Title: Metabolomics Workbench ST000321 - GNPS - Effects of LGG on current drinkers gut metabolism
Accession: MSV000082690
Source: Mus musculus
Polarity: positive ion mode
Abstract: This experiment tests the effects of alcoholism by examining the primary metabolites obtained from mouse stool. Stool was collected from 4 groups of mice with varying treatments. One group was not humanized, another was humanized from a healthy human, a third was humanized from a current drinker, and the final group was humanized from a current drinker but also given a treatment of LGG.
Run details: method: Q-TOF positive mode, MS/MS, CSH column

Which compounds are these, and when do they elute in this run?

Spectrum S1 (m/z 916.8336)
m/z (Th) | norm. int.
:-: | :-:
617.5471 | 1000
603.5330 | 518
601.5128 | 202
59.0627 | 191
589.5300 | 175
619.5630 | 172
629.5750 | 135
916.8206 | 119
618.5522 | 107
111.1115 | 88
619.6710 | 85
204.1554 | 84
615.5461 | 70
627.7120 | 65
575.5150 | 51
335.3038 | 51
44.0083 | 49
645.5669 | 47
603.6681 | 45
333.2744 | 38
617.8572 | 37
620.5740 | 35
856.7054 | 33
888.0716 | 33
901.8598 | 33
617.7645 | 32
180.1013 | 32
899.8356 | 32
[M+NH4]+ of TG 55:3, C58H106O6 (rule-based lipid annotation). Observed at 11.2 min.
Fragment ions: 916.8206 = C58H110NO6+ (precursor); 619.6710 = C43H87O+; 619.5630 = C40H75O4+; 617.5471 = C40H73O4+; 603.5330 = C39H71O4+

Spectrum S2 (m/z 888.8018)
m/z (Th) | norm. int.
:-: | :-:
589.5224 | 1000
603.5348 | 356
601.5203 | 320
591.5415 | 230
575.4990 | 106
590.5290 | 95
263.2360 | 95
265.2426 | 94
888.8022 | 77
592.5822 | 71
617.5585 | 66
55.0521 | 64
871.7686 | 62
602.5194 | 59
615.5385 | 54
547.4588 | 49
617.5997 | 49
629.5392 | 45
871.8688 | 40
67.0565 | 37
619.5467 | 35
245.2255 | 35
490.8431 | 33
Lipid: TG 53:3 (C56H102O6, [M+NH4]+). Observed at 10.8 min.
Fragment ions: 888.8022 = C56H106NO6+ (precursor); 871.7686 = C56H103O6+ (NH3 lost); 575.4990 = C37H67O4+; 263.2360 = C18H31O+

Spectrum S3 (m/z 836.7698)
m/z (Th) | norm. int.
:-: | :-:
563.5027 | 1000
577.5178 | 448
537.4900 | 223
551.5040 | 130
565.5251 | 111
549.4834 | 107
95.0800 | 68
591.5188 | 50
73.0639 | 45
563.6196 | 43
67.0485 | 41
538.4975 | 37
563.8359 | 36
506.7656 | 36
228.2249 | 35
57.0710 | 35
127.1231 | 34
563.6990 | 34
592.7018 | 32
triacylglycerol; TG 49:1; C52H98O6; [M+NH4]+. Observed at 10.8 min.
Fragment ions: 577.5178 = C37H69O4+; 563.5027 = C36H67O4+; 549.4834 = C35H65O4+; 73.0639 = C4H9O+

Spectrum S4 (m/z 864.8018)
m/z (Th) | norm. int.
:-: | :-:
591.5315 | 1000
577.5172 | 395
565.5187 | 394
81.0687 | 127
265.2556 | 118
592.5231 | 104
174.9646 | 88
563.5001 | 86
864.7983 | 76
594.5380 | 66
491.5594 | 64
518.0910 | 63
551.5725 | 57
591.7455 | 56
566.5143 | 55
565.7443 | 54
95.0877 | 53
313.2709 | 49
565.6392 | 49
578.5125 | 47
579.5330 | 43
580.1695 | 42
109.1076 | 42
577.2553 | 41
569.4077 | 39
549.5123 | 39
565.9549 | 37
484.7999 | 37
Lipid: TG 51:1 (C54H102O6, [M+NH4]+). Only the total of carbons and double bonds is known. Observed at 11.2 min.
Fragment ions: 864.7983 = C54H106NO6+ (precursor); 591.5315 = C38H71O4+; 579.5330 = C37H71O4+; 578.5125 = C36H68NO4+; 577.5172 = C37H69O4+; 563.5001 = C36H67O4+; 551.5725 = C37H75O2+; 81.0687 = C6H9+

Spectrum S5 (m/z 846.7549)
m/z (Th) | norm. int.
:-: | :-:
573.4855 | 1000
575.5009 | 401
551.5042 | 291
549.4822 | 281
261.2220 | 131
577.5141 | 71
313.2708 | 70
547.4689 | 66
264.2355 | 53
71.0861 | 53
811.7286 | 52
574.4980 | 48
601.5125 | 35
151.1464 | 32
Level 3: TG 50:3 | C53H96O6 | [M+NH4]+. Observed at 10.3 min.
Fragment ions: 575.5009 = C37H67O4+; 573.4855 = C37H65O4+; 547.4689 = C35H63O4+; 71.0861 = C5H11+

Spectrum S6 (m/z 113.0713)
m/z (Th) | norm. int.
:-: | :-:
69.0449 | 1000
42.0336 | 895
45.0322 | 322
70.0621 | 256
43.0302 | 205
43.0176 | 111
Ion C5H9N2O+, likely [M+H]+ of C5H8N2O; structure open. (p = 0.91). Observed at 11.6 min.
Fragment ions: 69.0449 = C3H5N2+ (C2H4O lost); 43.0176 = C2H3O+ (C3H6N2 lost); 42.0336 = C2H4N+ (C3H5NO lost)
Chance of each structure for C5H8N2O [M+H]+: OCCn1ccnc1 (19%); 2-pyrazol-1-ylethanol, OCCn1cccn1 (19%); N#CC=CNCCO (in silico) (3%); other (59%)

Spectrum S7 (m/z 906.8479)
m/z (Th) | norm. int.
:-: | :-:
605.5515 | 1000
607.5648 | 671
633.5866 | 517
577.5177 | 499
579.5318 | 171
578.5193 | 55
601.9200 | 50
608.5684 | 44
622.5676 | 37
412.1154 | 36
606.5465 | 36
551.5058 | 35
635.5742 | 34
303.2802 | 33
triacylglycerol; TG 54:1; C57H108O6; [M+NH4]+. Observed at 11.7 min.
Fragment ions: 607.5648 = C39H75O4+; 579.5318 = C37H71O4+; 577.5177 = C37H69O4+

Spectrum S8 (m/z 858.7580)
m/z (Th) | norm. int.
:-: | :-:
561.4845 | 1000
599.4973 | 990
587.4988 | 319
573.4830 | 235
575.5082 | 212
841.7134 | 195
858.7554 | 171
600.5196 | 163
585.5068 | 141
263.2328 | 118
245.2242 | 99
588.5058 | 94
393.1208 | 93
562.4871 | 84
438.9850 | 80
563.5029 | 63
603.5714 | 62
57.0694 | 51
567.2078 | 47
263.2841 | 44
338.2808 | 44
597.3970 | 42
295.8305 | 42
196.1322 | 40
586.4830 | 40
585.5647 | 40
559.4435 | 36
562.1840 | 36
Composition C54H100NO6+; not identified further. Likely class: Glycerolipids. (p = 0.93). Observed at 10.0 min.
Fragment ions: 858.7554 = C54H100NO6+ (precursor); 587.4988 = C38H67O4+; 585.5068 = C35H69O6+; 573.4830 = C37H65O4+; 563.5029 = C36H67O4+; 561.4845 = C36H65O4+; 196.1322 = C11H18NO2+; 57.0694 = C4H9+

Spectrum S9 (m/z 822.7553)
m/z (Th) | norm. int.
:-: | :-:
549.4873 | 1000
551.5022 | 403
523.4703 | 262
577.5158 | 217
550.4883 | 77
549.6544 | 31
[M+NH4]+ of TG 48:1, C51H96O6 (rule-based lipid annotation). Observed at 10.6 min.
Fragment ions: 577.5158 = C37H69O4+; 551.5022 = C35H67O4+; 549.4873 = C35H65O4+; 523.4703 = C33H63O4+

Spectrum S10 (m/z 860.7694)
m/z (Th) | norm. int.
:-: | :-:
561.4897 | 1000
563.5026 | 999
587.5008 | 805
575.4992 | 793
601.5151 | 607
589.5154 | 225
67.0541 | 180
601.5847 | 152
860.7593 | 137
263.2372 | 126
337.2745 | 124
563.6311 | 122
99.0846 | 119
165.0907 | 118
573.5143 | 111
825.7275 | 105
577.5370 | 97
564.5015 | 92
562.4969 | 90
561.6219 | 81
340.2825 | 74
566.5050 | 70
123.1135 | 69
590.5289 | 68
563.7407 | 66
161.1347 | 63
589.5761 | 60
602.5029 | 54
triacylglycerol; TG 51:3; C54H98O6; [M+NH4]+. Observed at 10.4 min.
Fragment ions: 860.7593 = C54H102NO6+ (precursor); 825.7275 = C54H97O5+ (H2O + NH3 lost); 601.5151 = C39H69O4+; 589.5154 = C38H69O4+; 587.5008 = C38H67O4+; 575.4992 = C37H67O4+; 563.5026 = C36H67O4+; 340.2825 = C20H38NO3+; 337.2745 = C24H35N+•; 165.0907 = C10H13O2+; 67.0541 = C5H7+

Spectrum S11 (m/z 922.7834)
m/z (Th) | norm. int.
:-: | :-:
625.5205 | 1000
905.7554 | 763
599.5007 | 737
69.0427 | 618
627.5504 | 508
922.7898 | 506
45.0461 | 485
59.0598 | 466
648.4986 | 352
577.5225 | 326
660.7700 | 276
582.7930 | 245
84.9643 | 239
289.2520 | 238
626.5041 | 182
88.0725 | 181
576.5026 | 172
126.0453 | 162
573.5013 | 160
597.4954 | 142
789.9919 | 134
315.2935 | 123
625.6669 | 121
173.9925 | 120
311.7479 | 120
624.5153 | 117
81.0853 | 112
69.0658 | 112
triacylglycerol; TG 56:7; C59H100O6; [M+NH4]+. Observed at 10.0 min.
Fragment ions: 922.7898 = C59H104NO6+ (precursor); 905.7554 = C59H101O6+ (NH3 lost); 624.5153 = C37H70NO6+; 599.5007 = C39H67O4+; 573.5013 = C41H65O+; 289.2520 = C20H33O+; 126.0453 = C10H6+•

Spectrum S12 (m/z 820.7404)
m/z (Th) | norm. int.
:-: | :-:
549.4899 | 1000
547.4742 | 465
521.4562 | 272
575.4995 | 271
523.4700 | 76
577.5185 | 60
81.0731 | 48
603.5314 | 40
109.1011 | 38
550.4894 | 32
Level 3: TG 48:2 | C51H94O6 | [M+NH4]+. Observed at 10.1 min.
Fragment ions: 577.5185 = C37H69O4+; 575.4995 = C37H67O4+; 523.4700 = C33H63O4+

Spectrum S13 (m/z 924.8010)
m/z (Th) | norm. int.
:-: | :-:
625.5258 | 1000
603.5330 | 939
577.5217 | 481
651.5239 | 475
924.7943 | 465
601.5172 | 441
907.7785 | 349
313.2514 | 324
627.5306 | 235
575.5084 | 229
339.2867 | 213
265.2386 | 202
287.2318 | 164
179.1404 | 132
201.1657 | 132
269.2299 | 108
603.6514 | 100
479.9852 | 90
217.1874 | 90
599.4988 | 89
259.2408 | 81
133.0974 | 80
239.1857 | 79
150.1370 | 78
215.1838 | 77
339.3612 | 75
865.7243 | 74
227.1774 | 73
Composition C59H106NO6+; not identified further. Likely class: Glycerolipids. (p = 1.00). Observed at 10.5 min.
Fragment ions: 924.7943 = C59H106NO6+ (precursor); 865.7243 = C56H97O6+ (C3H9N lost); 603.5330 = C39H71O4+; 601.5172 = C39H69O4+; 599.4988 = C39H67O4+; 339.3612 = C23H47O+; 339.2867 = C21H39O3+; 313.2514 = C22H33O+; 259.2408 = C19H31+

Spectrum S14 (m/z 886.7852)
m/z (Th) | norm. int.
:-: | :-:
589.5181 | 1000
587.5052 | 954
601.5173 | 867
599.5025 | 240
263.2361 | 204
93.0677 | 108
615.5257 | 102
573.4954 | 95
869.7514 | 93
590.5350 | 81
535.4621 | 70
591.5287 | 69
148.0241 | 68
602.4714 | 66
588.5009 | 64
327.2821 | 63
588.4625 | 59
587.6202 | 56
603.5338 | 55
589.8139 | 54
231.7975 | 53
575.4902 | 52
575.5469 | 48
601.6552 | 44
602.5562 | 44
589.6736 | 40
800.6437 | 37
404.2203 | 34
[M+NH4]+ of TG 53:4, C56H100O6 (rule-based lipid annotation). Observed at 10.5 min.
Fragment ions: 603.5338 = C39H71O4+; 601.5173 = C39H69O4+; 599.5025 = C39H67O4+; 590.5350 = C34H72NO6+; 589.5181 = C38H69O4+; 263.2361 = C18H31O+; 148.0241 = C4H6NO5+

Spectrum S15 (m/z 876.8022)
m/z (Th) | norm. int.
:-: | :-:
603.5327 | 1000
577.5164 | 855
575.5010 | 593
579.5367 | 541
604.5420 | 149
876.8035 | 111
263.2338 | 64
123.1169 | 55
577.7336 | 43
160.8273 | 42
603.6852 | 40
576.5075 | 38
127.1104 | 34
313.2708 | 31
Level 3: TG 52:2 | C55H102O6 | [M+NH4]+. Observed at 11.1 min.
Fragment ions: 876.8035 = C55H106NO6+ (precursor); 604.5420 = C39H72O4+•; 603.5327 = C39H71O4+; 577.5164 = C37H69O4+; 575.5010 = C37H67O4+; 123.1169 = C9H15+

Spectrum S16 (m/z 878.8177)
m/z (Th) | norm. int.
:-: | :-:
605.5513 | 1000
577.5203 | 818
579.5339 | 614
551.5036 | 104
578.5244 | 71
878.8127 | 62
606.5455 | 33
Level 3: TG 52:1 | C55H104O6 | [M+NH4]+. Observed at 11.3 min.
Fragment ions: 878.8127 = C55H108NO6+ (precursor); 579.5339 = C37H71O4+

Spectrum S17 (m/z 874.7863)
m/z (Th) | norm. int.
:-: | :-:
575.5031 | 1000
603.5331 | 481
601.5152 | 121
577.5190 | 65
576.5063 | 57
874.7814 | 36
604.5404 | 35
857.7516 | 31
[M+NH4]+ of TG 52:3, C55H100O6 (rule-based lipid annotation). Observed at 10.6 min.
Fragment ions: 874.7814 = C55H104NO6+ (precursor); 603.5331 = C39H71O4+; 601.5152 = C39H69O4+

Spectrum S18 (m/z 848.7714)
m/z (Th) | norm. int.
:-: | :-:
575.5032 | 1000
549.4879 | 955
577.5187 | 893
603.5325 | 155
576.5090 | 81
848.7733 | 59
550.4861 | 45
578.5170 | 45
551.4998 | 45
Level 3: TG 50:2 | C53H98O6 | [M+NH4]+. Observed at 10.6 min.
Fragment ions: 848.7733 = C53H102NO6+ (precursor); 603.5325 = C39H71O4+; 577.5187 = C37H69O4+; 551.4998 = C35H67O4+

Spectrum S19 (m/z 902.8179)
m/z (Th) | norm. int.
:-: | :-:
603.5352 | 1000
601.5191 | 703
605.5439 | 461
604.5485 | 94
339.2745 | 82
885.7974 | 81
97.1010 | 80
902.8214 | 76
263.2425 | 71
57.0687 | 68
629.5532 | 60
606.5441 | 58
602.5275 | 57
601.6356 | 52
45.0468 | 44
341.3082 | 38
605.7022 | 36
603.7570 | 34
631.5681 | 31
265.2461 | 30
[M+NH4]+ of TG 54:3, C57H104O6 (rule-based lipid annotation). Observed at 11.1 min.
Fragment ions: 902.8214 = C57H108NO6+ (precursor); 606.5441 = C38H72NO4+; 604.5485 = C35H74NO6+; 97.1010 = C7H13+; 57.0687 = C4H9+

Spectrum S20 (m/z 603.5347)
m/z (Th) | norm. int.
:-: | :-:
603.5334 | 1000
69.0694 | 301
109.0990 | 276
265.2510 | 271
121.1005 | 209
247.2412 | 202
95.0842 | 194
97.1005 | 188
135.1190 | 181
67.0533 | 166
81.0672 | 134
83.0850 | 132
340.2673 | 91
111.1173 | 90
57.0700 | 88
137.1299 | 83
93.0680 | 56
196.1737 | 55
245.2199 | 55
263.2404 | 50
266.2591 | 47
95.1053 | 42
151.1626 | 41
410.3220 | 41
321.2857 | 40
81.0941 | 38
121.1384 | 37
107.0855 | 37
Composition C39H71O4+; not identified further. Likely class: Glycerolipids. (p = 0.92). Observed at 11.0 min.
Fragment ions: 603.5334 = C39H71O4+ (precursor); 265.2510 = C18H33O+; 247.2412 = C18H31+; 121.1005 = C9H13+; 111.1173 = C8H15+; 107.0855 = C8H11+; 97.1005 = C7H13+; 95.0842 = C7H11+; 83.0850 = C6H11+; 69.0694 = C5H9+; 67.0533 = C5H7+; 57.0700 = C4H9+
